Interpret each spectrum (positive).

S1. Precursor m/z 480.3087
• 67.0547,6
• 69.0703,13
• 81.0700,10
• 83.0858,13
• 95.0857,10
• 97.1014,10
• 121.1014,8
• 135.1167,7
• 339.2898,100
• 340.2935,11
[M+H]+ of LPE 18:1, C23H46NO7P (rule-based lipid annotation). The chain is known only by its carbons and double bonds. RT 708 s.
Peaks:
  339.2898 = C21H39O3+
  135.1167 = C10H15+
  121.1014 = C9H13+
  97.1014 = C7H13+
  95.0857 = C7H11+
  83.0858 = C6H11+
  81.0700 = C6H9+
  69.0703 = C5H9+
  67.0547 = C5H7+

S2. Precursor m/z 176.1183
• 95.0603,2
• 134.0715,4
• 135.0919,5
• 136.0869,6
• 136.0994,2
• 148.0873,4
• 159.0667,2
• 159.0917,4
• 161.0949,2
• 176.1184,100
The ion is C10H14N3+. Estimated probability 0.99. RT 707 s.
Peaks:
  176.1184 = C10H14N3+ (precursor)
  161.0949 = C9H11N3+•
  159.0917 = C10H11N2+
  148.0873 = C8H10N3+
  136.0994 = C8H12N2+•
  136.0869 = C7H10N3+
  135.0919 = C8H11N2+
  134.0715 = C7H8N3+
  95.0603 = C5H7N2+

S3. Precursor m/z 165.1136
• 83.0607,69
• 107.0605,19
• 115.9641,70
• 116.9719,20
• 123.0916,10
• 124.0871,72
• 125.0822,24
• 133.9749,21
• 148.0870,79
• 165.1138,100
The ion is C8H13N4+. Estimated probability 1.00. RT 663 s.
Peaks:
  165.1138 = C8H13N4+ (precursor)
  148.0870 = C8H10N3+
  125.0822 = C5H9N4+
  124.0871 = C6H10N3+
  123.0916 = C7H11N2+
  107.0605 = C6H7N2+
  83.0607 = C4H7N2+

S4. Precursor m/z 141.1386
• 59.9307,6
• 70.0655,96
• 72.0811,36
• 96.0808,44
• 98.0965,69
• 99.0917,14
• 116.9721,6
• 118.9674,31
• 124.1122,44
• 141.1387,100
Likely formula C8H16N2 ([M+H]+, ion C8H17N2+). Estimated probability 0.73. RT 704 s.
Peaks:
  141.1387 = C8H17N2+ (precursor)
  124.1122 = C8H14N+
  99.0917 = C5H11N2+
  98.0965 = C6H12N+
  96.0808 = C6H10N+
  72.0811 = C4H10N+
  70.0655 = C4H8N+

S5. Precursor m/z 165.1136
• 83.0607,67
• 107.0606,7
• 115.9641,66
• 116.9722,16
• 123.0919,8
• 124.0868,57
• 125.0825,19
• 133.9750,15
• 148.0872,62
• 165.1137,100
The ion is C8H13N4+. Estimated probability 1.00. RT 694 s.
Peaks:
  165.1137 = C8H13N4+ (precursor)
  148.0872 = C8H10N3+
  125.0825 = C5H9N4+
  124.0868 = C6H10N3+
  123.0919 = C7H11N2+
  107.0606 = C6H7N2+
  83.0607 = C4H7N2+

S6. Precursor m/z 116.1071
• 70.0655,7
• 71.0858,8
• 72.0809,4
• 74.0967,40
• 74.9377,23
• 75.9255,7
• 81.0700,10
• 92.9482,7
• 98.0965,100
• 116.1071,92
The ion is C6H14NO+. Estimated probability 1.00. RT 665 s.
Peaks:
  116.1071 = C6H14NO+ (precursor)
  98.0965 = C6H12N+
  81.0700 = C6H9+
  74.0967 = C4H12N+
  72.0809 = C4H10N+
  71.0858 = C5H11+
  70.0655 = C4H8N+

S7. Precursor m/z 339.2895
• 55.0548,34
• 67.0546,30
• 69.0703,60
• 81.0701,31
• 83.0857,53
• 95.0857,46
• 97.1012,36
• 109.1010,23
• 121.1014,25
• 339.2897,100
The ion is C21H39O3+. Estimated probability 1.00. RT 709 s.
Peaks:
  339.2897 = C21H39O3+ (precursor)
  121.1014 = C9H13+
  109.1010 = C8H13+
  97.1012 = C7H13+
  95.0857 = C7H11+
  83.0857 = C6H11+
  81.0701 = C6H9+
  69.0703 = C5H9+
  67.0546 = C5H7+
  55.0548 = C4H7+

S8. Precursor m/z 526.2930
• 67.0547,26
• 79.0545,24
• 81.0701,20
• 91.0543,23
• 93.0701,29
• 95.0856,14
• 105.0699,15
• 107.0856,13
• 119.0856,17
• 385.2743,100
LPE 22:6, C27H44NO7P, [M+H]+; lysophosphatidylethanolamine by its class-specific fragments. RT 706 s.
Peaks:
  385.2743 = C25H37O3+
  119.0856 = C9H11+
  107.0856 = C8H11+
  105.0699 = C8H9+
  95.0856 = C7H11+
  93.0701 = C7H9+
  91.0543 = C7H7+
  81.0701 = C6H9+
  79.0545 = C6H7+
  67.0547 = C5H7+

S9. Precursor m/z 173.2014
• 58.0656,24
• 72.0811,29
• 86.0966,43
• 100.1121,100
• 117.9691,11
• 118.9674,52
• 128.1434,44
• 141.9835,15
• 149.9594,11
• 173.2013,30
The ion is C10H25N2+. Estimated probability 1.00. RT 710 s.
Peaks:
  173.2013 = C10H25N2+ (precursor)
  128.1434 = C8H18N+
  100.1121 = C6H14N+
  86.0966 = C5H12N+
  72.0811 = C4H10N+
  58.0656 = C3H8N+

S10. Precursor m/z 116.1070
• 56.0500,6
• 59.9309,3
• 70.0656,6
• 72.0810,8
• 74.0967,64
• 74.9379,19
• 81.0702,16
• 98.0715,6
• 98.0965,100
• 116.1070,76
The ion is C6H14NO+. Estimated probability 1.00. RT 696 s.
Peaks:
  116.1070 = C6H14NO+ (precursor)
  98.0965 = C6H12N+
  81.0702 = C6H9+
  74.0967 = C4H12N+
  72.0810 = C4H10N+
  70.0656 = C4H8N+
  56.0500 = C3H6N+

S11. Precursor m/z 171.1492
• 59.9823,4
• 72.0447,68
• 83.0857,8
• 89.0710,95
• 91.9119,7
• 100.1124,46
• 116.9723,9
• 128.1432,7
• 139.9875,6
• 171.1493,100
Likely formula C9H18N2O ([M+H]+, ion C9H19N2O+). Estimated probability 0.91. RT 617 s.
Peaks:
  171.1493 = C9H19N2O+ (precursor)
  128.1432 = C8H18N+
  100.1124 = C6H14N+
  89.0710 = C3H9N2O+
  83.0857 = C6H11+
  72.0447 = C3H6NO+

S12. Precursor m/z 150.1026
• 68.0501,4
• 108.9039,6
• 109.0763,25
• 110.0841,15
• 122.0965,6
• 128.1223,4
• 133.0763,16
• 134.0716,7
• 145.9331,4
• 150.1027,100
The ion is C8H12N3+. Estimated probability 1.00. RT 668 s.
Peaks:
  150.1027 = C8H12N3+ (precursor)
  134.0716 = C7H8N3+
  133.0763 = C8H9N2+
  109.0763 = C6H9N2+
  68.0501 = C4H6N+

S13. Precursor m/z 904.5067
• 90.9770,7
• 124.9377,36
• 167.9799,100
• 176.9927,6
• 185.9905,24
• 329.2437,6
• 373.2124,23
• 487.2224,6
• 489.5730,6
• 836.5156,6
Unassigned. RT 707 s.

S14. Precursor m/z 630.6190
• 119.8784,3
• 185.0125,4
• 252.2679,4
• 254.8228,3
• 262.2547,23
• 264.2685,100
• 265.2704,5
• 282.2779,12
[M+H-H2O]+ of Cer 18:1;O2/24:1, C42H81NO3 (rule-based lipid annotation). RT 685 s.
Peaks:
  264.2685 = C18H34N+

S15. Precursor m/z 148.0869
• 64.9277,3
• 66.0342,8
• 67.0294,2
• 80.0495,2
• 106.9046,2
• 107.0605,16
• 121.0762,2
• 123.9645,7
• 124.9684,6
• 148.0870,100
The ion is C8H10N3+. Estimated probability 1.00. RT 708 s.
Peaks:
  148.0870 = C8H10N3+ (precursor)
  121.0762 = C7H9N2+
  107.0605 = C6H7N2+
  80.0495 = C5H6N+
  67.0294 = C3H3N2+
  66.0342 = C4H4N+

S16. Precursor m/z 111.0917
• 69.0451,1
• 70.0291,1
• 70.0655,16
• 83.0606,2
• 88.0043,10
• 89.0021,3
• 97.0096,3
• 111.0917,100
The ion is C6H11N2+. Estimated probability 1.00. RT 701 s.
Peaks:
  111.0917 = C6H11N2+ (precursor)
  83.0606 = C4H7N2+
  70.0655 = C4H8N+
  69.0451 = C3H5N2+

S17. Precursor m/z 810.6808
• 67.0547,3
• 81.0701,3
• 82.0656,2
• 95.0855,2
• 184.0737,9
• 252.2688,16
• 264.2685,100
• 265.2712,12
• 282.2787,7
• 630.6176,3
[M+H]+ of HexCer 18:1;O2/24:1, C48H91NO8 (rule-based lipid annotation). RT 702 s.
Peaks:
  282.2787 = C18H36NO+
  264.2685 = C18H34N+
  252.2688 = C17H34N+

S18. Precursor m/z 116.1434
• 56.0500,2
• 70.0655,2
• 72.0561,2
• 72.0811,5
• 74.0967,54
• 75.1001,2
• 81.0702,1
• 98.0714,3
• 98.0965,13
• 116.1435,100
Likely formula C7H17N ([M+H]+, ion C7H18N+). Estimated probability 0.97. RT 706 s.
Possible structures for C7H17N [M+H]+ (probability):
  N,N-diethylpropan-2-amine, CCN(CC)C(C)C (0.10)
  CCCN(CC)CC (0.06)
  other (0.84)
Peaks:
  116.1435 = C7H18N+ (precursor)
  74.0967 = C4H12N+
  72.0811 = C4H10N+

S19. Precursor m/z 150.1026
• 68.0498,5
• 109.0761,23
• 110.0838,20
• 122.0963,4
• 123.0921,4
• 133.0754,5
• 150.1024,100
The ion is C8H12N3+. Estimated probability 1.00. RT 638 s.
Peaks:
  150.1024 = C8H12N3+ (precursor)
  133.0754 = C8H9N2+
  123.0921 = C7H11N2+
  109.0761 = C6H9N2+
  68.0498 = C4H6N+

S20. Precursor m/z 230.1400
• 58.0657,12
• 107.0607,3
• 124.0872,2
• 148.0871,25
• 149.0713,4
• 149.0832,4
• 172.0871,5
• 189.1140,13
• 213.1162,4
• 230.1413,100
The ion is C12H16N5+. Estimated probability 1.00. RT 707 s.
Peaks:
  230.1413 = C12H16N5+ (precursor)
  189.1140 = C10H13N4+
  172.0871 = C10H10N3+
  149.0832 = C7H9N4+
  148.0871 = C8H10N3+
  124.0872 = C6H10N3+
  107.0607 = C6H7N2+
  58.0657 = C3H8N+

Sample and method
Mass spectrometer: Q Exactive
Sample metadata: run type: blank
Title: ABX 3D Mouse Plates 22-28
Accession: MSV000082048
